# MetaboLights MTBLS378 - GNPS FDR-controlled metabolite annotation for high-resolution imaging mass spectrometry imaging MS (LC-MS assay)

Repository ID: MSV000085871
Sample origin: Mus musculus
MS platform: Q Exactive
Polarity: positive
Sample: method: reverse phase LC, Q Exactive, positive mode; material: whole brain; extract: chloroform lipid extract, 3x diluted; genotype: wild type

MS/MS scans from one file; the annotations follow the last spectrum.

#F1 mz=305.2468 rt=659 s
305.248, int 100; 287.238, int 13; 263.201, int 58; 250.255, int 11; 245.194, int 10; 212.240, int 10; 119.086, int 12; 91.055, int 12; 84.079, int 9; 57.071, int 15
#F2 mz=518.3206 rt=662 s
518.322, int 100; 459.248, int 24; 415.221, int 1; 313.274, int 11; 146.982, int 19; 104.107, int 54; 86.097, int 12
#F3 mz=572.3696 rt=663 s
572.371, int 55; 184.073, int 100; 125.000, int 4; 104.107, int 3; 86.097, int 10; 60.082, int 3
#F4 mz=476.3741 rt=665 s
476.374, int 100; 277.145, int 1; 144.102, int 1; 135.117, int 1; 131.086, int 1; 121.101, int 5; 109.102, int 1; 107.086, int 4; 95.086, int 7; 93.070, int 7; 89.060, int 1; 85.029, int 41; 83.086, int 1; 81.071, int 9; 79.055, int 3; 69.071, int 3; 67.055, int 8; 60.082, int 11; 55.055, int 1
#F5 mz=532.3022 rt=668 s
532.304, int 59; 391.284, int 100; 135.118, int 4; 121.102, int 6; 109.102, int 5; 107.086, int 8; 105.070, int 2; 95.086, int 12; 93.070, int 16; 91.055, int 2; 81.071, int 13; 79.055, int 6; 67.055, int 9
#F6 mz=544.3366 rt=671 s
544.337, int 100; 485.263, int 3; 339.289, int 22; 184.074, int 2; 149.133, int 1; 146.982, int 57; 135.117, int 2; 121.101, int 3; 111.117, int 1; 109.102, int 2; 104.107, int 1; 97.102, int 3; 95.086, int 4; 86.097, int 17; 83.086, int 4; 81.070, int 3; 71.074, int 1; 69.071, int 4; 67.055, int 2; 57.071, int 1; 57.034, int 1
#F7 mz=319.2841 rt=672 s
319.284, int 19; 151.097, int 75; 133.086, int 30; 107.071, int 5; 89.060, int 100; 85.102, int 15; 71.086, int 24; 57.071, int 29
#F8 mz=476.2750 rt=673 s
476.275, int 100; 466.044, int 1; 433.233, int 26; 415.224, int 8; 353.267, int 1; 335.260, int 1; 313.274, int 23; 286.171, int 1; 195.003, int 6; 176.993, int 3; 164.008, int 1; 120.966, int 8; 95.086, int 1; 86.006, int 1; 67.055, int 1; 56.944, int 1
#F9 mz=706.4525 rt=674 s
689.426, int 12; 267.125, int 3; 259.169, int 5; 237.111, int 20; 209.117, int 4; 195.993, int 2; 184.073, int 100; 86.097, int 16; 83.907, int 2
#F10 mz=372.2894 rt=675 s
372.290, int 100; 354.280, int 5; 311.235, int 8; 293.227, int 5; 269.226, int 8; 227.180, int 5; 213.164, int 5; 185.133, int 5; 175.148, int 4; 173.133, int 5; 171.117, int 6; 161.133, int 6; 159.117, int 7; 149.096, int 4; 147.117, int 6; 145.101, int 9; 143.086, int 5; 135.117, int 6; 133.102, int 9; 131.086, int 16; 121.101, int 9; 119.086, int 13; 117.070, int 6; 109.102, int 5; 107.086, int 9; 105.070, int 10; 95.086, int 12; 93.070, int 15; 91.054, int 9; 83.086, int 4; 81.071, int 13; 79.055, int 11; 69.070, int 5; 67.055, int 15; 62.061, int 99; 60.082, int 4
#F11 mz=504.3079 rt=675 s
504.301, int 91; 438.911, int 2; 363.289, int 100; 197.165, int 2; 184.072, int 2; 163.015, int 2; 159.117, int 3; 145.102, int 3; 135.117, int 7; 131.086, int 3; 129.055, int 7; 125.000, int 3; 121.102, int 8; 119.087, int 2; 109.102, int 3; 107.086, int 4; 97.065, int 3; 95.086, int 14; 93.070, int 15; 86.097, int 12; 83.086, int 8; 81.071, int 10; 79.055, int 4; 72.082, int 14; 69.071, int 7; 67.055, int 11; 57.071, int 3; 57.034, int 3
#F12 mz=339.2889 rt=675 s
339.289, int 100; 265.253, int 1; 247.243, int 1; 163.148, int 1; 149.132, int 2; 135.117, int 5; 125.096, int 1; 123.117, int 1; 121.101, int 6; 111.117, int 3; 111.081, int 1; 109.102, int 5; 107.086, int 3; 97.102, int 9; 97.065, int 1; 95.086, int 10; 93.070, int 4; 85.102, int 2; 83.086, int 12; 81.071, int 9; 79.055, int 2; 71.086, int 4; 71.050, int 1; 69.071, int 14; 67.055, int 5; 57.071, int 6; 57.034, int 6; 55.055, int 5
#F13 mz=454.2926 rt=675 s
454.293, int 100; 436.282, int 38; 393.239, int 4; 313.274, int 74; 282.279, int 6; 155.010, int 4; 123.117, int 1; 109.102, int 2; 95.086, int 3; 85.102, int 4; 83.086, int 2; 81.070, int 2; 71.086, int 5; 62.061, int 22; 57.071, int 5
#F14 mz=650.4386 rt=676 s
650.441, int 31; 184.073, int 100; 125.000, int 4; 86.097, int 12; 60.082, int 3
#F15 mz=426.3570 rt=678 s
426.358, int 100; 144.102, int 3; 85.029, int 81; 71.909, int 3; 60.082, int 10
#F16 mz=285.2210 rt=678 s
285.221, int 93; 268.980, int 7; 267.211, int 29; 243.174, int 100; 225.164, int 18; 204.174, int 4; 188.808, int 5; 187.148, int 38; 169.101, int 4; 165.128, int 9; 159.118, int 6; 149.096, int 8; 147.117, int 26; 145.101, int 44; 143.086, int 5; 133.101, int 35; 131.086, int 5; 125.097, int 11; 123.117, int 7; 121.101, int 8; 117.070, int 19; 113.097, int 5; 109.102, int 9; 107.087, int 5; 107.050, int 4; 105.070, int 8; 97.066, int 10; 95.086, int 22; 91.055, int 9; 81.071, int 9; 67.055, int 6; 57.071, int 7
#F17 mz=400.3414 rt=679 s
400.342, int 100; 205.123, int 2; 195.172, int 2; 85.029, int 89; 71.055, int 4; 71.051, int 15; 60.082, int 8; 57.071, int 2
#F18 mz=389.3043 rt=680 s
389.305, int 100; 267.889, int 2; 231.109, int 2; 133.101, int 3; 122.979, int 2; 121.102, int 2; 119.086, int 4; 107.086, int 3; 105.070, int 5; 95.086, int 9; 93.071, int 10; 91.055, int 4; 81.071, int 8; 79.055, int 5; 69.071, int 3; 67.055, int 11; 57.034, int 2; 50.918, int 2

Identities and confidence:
F1 (305.2468): Fragments: 287.238 C20H31O+, 263.201 C17H27O2+, 91.055 C7H7+, 57.071 C4H9+. Level 4: C20H33O2+.
F2 (518.3206): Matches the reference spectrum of LPC 16:0: C24H50NO7P, ion [M+Na]+. The spectrum gives chain length, not branching or attachment site.
F3 (572.3696): Fragments: 125.000 C2H6O4P+, 86.097 C5H12N+. lysophosphatidylcholine; LPC 22:4; C30H54NO7P; [M+H]+. The chain is known only by its carbons and double bonds.
F4 (476.3741): Ion formula C29H50NO4+; adduct and structure open. Likely class: Fatty Acyls.
F5 (532.3022): Ion formula C26H47NO8P+; adduct and structure open.
F6 (544.3366): Assigned ions: 339.289 C19H40NaO3+, 146.982 C2H5NaO4P+. [M+Na]+ of LPC 18:1, C26H52NO7P. Confidence 0.90.
F7 (319.2841): Level 2: Triethylene Glycol Monododecyl Ether | C18H38O4 | [M+H]+ | C(CCCCCCCCCC)COCCOCCOCCO Chain, branch and double-bond positions are not determined.
F8 (476.2750): Fragments: 433.233 C19H39NaO7P+, 415.224 C19H37NaO6P+, 353.267 C19H38NaO4+, 313.274 C19H37O3+, 176.993 C3H7NaO5P+, 164.008 C2H8NNaO4P+. Lipid LPE 16:0 (C21H44NO7P, [M+Na]+), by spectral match. Branching and the place of the chain on the backbone are not determined. Class: lysophosphatidylethanolamine.
F9 (706.4525): Unassigned.
F10 (372.2894): Fragments are those of a N-acylethanolamine. Mass fits NAE 22:6, C24H37NO2, as [M+H]+.
F11 (504.3079): LPE 20:3, C25H46NO7P, [M+H]+; lysophosphatidylethanolamine by its class-specific fragments.
F12 (339.2889): Ion formula C21H39O3+; adduct and structure open.
F13 (454.2926): LPE 16:0, C21H44NO7P, [M+H]+; lysophosphatidylethanolamine by its class-specific fragments.
F14 (650.4386): [M]+ of PC 25:1;O, C33H65NO9P.
F15 (426.3570): Assigned ions: 85.029 C4H5O2+, 60.082 C3H10N+. [M+H]+ of CAR 18:1, C25H47NO4 (rule-based lipid annotation).
F16 (285.2210): Ion formula C20H29O+; adduct and structure open. Likely class: Prenol lipids.
F17 (400.3414): Assigned ions: 85.029 C4H5O2+, 60.082 C3H10N+. Ion formula C23H46NO4+; adduct and structure open. Likely class: Fatty Acyls. Confidence 1.00.
F18 (389.3043): Main product ions: 95.086 C7H11+, 93.071 C7H9+, 81.071 C6H9+, 67.055 C5H7+. Ion formula C25H41O3+; adduct and structure open. Confidence 1.00.
